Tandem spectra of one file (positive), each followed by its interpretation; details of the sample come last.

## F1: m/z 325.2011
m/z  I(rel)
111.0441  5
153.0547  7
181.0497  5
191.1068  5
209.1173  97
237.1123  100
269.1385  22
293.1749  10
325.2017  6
Best ion formula, uncertain: C18H29O5+. Retention time: 10.0 min.
Peaks:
  111.0441 = C6H7O2+
  153.0547 = C8H9O3+
  181.0497 = C9H9O4+
  191.1068 = C12H15O2+
  209.1173 = C12H17O3+
  237.1123 = C13H17O4+
  269.1385 = C14H21O5+
  293.1749 = C17H25O4+
  325.2017 = C18H29O5+ (precursor)

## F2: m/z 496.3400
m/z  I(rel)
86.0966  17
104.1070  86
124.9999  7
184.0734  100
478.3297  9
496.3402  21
Lipid: LPC 16:0 (C24H50NO7P, [M+H]+). The spectrum gives chain length, not branching or attachment site. Retention time: 10.0 min.
Peaks:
  86.0966 = C5H12N+
  104.1070 = C5H14NO+
  124.9999 = C2H6O4P+
  184.0734 = C5H15NO4P+
  478.3297 = C24H49NO6P+
  496.3402 = C24H51NO7P+ (precursor)

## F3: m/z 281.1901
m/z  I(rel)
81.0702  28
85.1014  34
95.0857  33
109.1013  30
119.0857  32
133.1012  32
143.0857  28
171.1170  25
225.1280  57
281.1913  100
The ion is C20H25O+. Retention time: 10.1 min.
Peaks:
  81.0702 = C6H9+
  85.1014 = C6H13+
  95.0857 = C7H11+
  109.1013 = C8H13+
  119.0857 = C9H11+
  133.1012 = C10H13+
  143.0857 = C11H11+
  171.1170 = C13H15+
  225.1280 = C16H17O+
  281.1913 = C20H25O+ (precursor)

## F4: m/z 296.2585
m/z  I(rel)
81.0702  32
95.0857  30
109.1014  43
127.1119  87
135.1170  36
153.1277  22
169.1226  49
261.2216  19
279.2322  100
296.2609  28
The ion is C18H34NO2+. Retention time: 10.1 min.
Peaks:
  81.0702 = C6H9+
  95.0857 = C7H11+
  109.1014 = C8H13+
  127.1119 = C8H15O+
  135.1170 = C10H15+
  153.1277 = C10H17O+
  169.1226 = C10H17O2+
  261.2216 = C18H29O+
  279.2322 = C18H31O2+
  296.2609 = C18H34NO2+ (precursor)

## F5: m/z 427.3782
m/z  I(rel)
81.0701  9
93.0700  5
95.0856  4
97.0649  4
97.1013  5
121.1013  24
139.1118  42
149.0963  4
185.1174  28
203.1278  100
Ion C26H51O4+, likely [M+H]+ of C26H50O4; structure open. Class: Fatty Acyls. Retention time: 10.2 min.
Peaks:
  81.0701 = C6H9+
  93.0700 = C7H9+
  95.0856 = C7H11+
  97.1013 = C7H13+
  121.1013 = C9H13+
  139.1118 = C9H15O+
  149.0963 = C10H13O+
  185.1174 = C10H17O3+
  203.1278 = C10H19O4+
Candidates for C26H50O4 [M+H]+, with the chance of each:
  bis (2ethylhexyl) sebacate, CCCCC(CC)COC(=O)CCCCCCCCC(=O)OCC(CC)CCCC 23%
  Dioctyl sebacate, CCCCCCCCOC(=O)CCCCCCCCC(=O)OCCCCCCCC 9%
  10-O-(2-ethylhexyl) 1-O-octyl decanedioate, CCCCCCCCOC(=O)CCCCCCCCC(=O)OCC(CC)CCCC 5%
  bis(6-methylheptyl) decanedioate, CC(C)CCCCCOC(=O)CCCCCCCCC(=O)OCCCCCC(C)C 4%
  something else 59%

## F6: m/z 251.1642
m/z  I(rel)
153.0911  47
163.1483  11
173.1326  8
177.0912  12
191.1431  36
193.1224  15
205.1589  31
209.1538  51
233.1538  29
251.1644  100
Ion C15H23O3+, likely [M+H]+ of C15H22O3; structure open. Retention time: 10.2 min.
Peaks:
  153.0911 = C9H13O2+
  163.1483 = C12H19+
  173.1326 = C13H17+
  177.0912 = C11H13O2+
  191.1431 = C13H19O+
  193.1224 = C12H17O2+
  205.1589 = C14H21O+
  209.1538 = C13H21O2+
  233.1538 = C15H21O2+
  251.1644 = C15H23O3+ (precursor)

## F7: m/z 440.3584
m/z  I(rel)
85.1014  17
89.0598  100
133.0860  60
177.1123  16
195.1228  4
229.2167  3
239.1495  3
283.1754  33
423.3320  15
Ion C22H50NO7+, likely [M+NH4]+ of C22H46O7; structure open. Class: Organooxygen compounds. Retention time: 10.2 min.
Peaks:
  85.1014 = C6H13+
  89.0598 = C4H9O2+
  133.0860 = C6H13O3+
  177.1123 = C8H17O4+
  283.1754 = C12H27O7+
  423.3320 = C22H47O7+
Candidates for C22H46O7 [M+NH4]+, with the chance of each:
  CCCCCCCCCCOCCOCCOCCOCCOCCOCCO 45%
  CC(C)CCCCCCCOCCOCCOCCOCCOCCOCCO 6%
  something else 49%

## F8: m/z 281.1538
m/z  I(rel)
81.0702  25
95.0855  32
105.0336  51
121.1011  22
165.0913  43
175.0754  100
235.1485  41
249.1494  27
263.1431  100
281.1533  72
The ion is C19H21O2+. Retention time: 10.2 min.
Peaks:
  81.0702 = C6H9+
  95.0855 = C7H11+
  105.0336 = C7H5O+
  121.1011 = C9H13+
  165.0913 = C10H13O2+
  175.0754 = C11H11O2+
  235.1485 = C18H19+
  263.1431 = C19H19O+
  281.1533 = C19H21O2+ (precursor)

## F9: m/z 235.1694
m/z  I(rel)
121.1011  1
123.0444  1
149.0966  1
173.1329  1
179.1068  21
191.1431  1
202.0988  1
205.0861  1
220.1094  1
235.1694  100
The ion is C15H23O2+. Retention time: 10.2 min.
Peaks:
  121.1011 = C9H13+
  123.0444 = C7H7O2+
  149.0966 = C10H13O+
  173.1329 = C13H17+
  179.1068 = C11H15O2+
  191.1431 = C13H19O+
  235.1694 = C15H23O2+ (precursor)

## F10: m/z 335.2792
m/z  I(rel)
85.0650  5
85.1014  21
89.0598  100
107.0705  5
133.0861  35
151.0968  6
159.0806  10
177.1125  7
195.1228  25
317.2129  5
Ion C18H39O5+, likely [M+H]+ of C18H38O5; structure open. Class: Organooxygen compounds. Retention time: 10.2 min.
Peaks:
  85.0650 = C5H9O+
  85.1014 = C6H13+
  107.0705 = C4H11O3+
  151.0968 = C6H15O4+
  195.1228 = C8H19O5+
Candidates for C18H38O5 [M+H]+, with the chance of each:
  2-[2-[2-(2-decoxyethoxy)ethoxy]ethoxy]ethanol, CCCCCCCCCCOCCOCCOCCOCCO 30%
  2-[2-[2-[2-(3-methylnonoxy)ethoxy]ethoxy]ethoxy]ethanol, CCCCCCC(C)CCOCCOCCOCCOCCO 7%
  2-[2-[2-[2-(8-methylnonoxy)ethoxy]ethoxy]ethoxy]ethanol, CC(C)CCCCCCCOCCOCCOCCOCCO 6%
  2-[2-[2-[2-(7-methylnonoxy)ethoxy]ethoxy]ethoxy]ethanol, CCC(C)CCCCCCOCCOCCOCCOCCO 3%
  something else 54%

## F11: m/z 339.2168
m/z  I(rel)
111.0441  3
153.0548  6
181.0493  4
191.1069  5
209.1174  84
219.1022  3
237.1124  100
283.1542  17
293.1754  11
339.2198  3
Ion C19H31O5+, likely [M+H]+ of C19H30O5; structure open. Class: Carboxylic acids and derivatives. Retention time: 10.3 min.
Peaks:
  153.0548 = C8H9O3+
  181.0493 = C9H9O4+
  191.1069 = C12H15O2+
  209.1174 = C12H17O3+
  237.1124 = C13H17O4+
  283.1542 = C15H23O5+
  293.1754 = C17H25O4+
  339.2198 = C19H31O5+ (precursor)

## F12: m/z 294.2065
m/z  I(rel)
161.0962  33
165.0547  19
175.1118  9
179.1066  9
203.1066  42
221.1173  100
The ion is C17H28NO3+. Class: Benzene and substituted derivatives. Retention time: 10.3 min.
Peaks:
  161.0962 = C11H13O+
  165.0547 = C9H9O3+
  175.1118 = C12H15O+
  179.1066 = C11H15O2+
  221.1173 = C13H17O3+

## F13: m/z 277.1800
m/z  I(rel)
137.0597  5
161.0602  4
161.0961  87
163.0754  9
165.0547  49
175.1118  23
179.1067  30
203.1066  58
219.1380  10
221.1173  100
The ion is C17H25O3+. Retention time: 10.3 min.
Peaks:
  137.0597 = C8H9O2+
  161.0961 = C11H13O+
  163.0754 = C10H11O2+
  165.0547 = C9H9O3+
  175.1118 = C12H15O+
  179.1067 = C11H15O2+
  203.1066 = C13H15O2+
  219.1380 = C14H19O2+
  221.1173 = C13H17O3+

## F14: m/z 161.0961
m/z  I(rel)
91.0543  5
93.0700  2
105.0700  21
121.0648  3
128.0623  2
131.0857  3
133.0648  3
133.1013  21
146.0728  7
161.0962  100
Level 3: related to the [M+H]+ ion of 4-Phenyl-3-buten-2-one, CC(=O)C=Cc1ccccc1, with +CH2 (+14.0157 Da). Ion C11H13O+, neutral C11H12O. Reads as one more CH2 (methylated form or homolog). The formula is firmer than the structure. May be an in-source fragment of F12. Retention time: 10.3 min.
Peaks:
  91.0543 = C7H7+
  93.0700 = C7H9+
  105.0700 = C8H9+
  121.0648 = C8H9O+
  131.0857 = C10H11+
  133.1013 = C10H13+
  146.0728 = C10H10O+•
  161.0962 = C11H13O+ (precursor)

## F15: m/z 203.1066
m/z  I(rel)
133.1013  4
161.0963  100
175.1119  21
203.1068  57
The ion is C13H15O2+. Retention time: 10.3 min.
Peaks:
  161.0963 = C11H13O+
  175.1119 = C12H15O+
  203.1068 = C13H15O2+ (precursor)

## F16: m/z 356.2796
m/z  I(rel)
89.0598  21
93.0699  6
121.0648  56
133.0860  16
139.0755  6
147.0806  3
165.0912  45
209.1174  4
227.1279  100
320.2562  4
The ion is C20H38NO4+. Class: Benzene and substituted derivatives. Retention time: 10.3 min.
Peaks:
  93.0699 = C7H9+
  121.0648 = C8H9O+
  139.0755 = C8H11O2+
  165.0912 = C10H13O2+
  227.1279 = C12H19O4+

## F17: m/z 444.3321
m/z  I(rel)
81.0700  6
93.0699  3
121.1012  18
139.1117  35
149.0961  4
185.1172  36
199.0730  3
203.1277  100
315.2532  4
Ion C24H46NO6+, likely [M+NH4]+ of C24H42O6; structure open. Retention time: 10.3 min.
Peaks:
  81.0700 = C6H9+
  121.1012 = C9H13+
  139.1117 = C9H15O+
  185.1172 = C10H17O3+
  203.1277 = C10H19O4+

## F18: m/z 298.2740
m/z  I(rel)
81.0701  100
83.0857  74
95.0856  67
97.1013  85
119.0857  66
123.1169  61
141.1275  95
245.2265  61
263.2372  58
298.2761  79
The ion is C18H36NO2+. Class: Fatty Acyls. Retention time: 10.4 min.
Peaks:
  81.0701 = C6H9+
  83.0857 = C6H11+
  95.0856 = C7H11+
  97.1013 = C7H13+
  119.0857 = C9H11+
  123.1169 = C9H15+
  141.1275 = C9H17O+
  245.2265 = C18H29+
  263.2372 = C18H31O+
  298.2761 = C18H36NO2+ (precursor)

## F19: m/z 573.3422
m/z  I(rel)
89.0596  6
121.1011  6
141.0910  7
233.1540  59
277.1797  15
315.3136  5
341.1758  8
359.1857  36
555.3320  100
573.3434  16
Best ion formula, uncertain: C33H49O8+. Retention time: 10.4 min.
Peaks:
  121.1011 = C9H13+
  141.0910 = C8H13O2+
  233.1540 = C15H21O2+
  277.1797 = C17H25O3+
  341.1758 = C21H25O4+
  359.1857 = C21H27O5+
  555.3320 = C33H47O7+
  573.3434 = C33H49O8+ (precursor)

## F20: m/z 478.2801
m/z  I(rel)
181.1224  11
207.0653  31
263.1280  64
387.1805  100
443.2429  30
Unassigned. Retention time: 10.4 min.

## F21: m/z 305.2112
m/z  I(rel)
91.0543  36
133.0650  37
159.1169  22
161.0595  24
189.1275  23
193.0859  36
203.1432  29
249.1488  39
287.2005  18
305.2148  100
Not annotated. Retention time: 10.4 min.

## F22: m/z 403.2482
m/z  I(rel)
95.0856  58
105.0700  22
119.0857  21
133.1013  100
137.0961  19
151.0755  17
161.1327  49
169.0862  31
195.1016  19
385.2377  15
The ion is C24H35O5+. Retention time: 10.4 min.
Peaks:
  95.0856 = C7H11+
  105.0700 = C8H9+
  119.0857 = C9H11+
  133.1013 = C10H13+
  137.0961 = C9H13O+
  151.0755 = C9H11O2+
  161.1327 = C12H17+
  169.0862 = C9H13O3+
  195.1016 = C11H15O3+
  385.2377 = C24H33O4+

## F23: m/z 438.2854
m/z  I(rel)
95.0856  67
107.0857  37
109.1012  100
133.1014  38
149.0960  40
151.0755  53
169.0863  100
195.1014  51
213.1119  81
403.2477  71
The ion is C24H40NO6+. Retention time: 10.4 min.
Peaks:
  95.0856 = C7H11+
  107.0857 = C8H11+
  109.1012 = C8H13+
  133.1014 = C10H13+
  149.0960 = C10H13O+
  151.0755 = C9H11O2+
  169.0863 = C9H13O3+
  195.1014 = C11H15O3+
  213.1119 = C11H17O4+
  403.2477 = C24H35O5+

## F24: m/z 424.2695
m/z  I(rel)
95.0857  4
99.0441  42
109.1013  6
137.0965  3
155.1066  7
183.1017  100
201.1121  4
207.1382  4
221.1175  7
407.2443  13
Ion C23H38NO6+, likely [M+NH4]+ of C23H34O6; structure open. Retention time: 10.4 min.
Peaks:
  99.0441 = C5H7O2+
  109.1013 = C8H13+
  155.1066 = C9H15O2+
  183.1017 = C10H15O3+
  201.1121 = C10H17O4+
  221.1175 = C13H17O3+
  407.2443 = C23H35O6+

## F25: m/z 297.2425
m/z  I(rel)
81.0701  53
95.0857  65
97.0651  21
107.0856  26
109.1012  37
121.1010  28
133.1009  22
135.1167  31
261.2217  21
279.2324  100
The ion is C18H33O3+. Retention time: 10.4 min.
Peaks:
  81.0701 = C6H9+
  95.0857 = C7H11+
  97.0651 = C6H9O+
  107.0856 = C8H11+
  109.1012 = C8H13+
  121.1010 = C9H13+
  133.1009 = C10H13+
  135.1167 = C10H15+
  261.2217 = C18H29O+
  279.2324 = C18H31O2+

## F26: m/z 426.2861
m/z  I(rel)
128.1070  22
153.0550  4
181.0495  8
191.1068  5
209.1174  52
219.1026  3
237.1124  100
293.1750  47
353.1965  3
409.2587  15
The ion is C23H40NO6+. Retention time: 10.5 min.
Peaks:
  181.0495 = C9H9O4+
  191.1068 = C12H15O2+
  209.1174 = C12H17O3+
  237.1124 = C13H17O4+
  293.1750 = C17H25O4+
  409.2587 = C23H37O6+

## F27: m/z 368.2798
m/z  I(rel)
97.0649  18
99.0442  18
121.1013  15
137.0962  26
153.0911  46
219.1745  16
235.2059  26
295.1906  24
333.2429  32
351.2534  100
Ion C21H38NO4+, likely [M+NH4]+ of C21H34O4; structure open. Retention time: 10.5 min.
Peaks:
  97.0649 = C6H9O+
  99.0442 = C5H7O2+
  121.1013 = C9H13+
  137.0962 = C9H13O+
  153.0911 = C9H13O2+
  219.1745 = C15H23O+
  235.2059 = C16H27O+
  295.1906 = C17H27O4+
  333.2429 = C21H33O3+
  351.2534 = C21H35O4+

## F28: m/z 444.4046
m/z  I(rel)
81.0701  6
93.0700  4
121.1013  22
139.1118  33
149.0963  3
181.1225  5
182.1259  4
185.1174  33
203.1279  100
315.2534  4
Ion C26H54NO4+, likely [M+NH4]+ of C26H50O4; structure open. Class: Fatty Acyls. Retention time: 10.5 min.
Peaks:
  81.0701 = C6H9+
  121.1013 = C9H13+
  139.1118 = C9H15O+
  181.1225 = C11H17O2+
  185.1174 = C10H17O3+
  203.1279 = C10H19O4+
Candidates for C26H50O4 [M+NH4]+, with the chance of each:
  bis (2ethylhexyl) sebacate, CCCCC(CC)COC(=O)CCCCCCCCC(=O)OCC(CC)CCCC 22%
  Dioctyl sebacate, CCCCCCCCOC(=O)CCCCCCCCC(=O)OCCCCCCCC 8%
  something else 70%

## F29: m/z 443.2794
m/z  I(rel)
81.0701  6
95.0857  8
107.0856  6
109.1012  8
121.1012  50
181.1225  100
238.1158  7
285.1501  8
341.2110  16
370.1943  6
The ion is C27H39O5+. Retention time: 10.5 min.
Peaks:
  81.0701 = C6H9+
  95.0857 = C7H11+
  107.0856 = C8H11+
  109.1012 = C8H13+
  121.1012 = C9H13+
  181.1225 = C11H17O2+
  341.2110 = C22H29O3+

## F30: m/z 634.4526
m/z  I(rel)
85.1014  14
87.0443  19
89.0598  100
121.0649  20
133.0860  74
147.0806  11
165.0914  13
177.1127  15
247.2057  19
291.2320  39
Nonoxynol-9, C33H60O10, [M+NH4]+, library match (level 2). SMILES c1cc(OCCOCCOCCOCCOCCOCCOCCOCCOCCO)ccc1CCCCCCCCC. Class: Benzenoids > Phenol ethers. Retention time: 10.6 min.
Peaks:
  85.1014 = C6H13+
  87.0443 = C4H7O2+
  89.0598 = C4H9O2+
  121.0649 = C8H9O+
  133.0860 = C6H13O3+
  147.0806 = C10H11O+
  165.0914 = C10H13O2+
  177.1127 = C8H17O4+
  247.2057 = C17H27O+
  291.2320 = C19H31O2+

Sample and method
Source given for the study: Ocean Environmental Samples
Mass spectrometer: Q Exactive
Method: Q Exactive LC-MS
Title: 220420 PlumesBlooms EnvMetabOrbi
MassIVE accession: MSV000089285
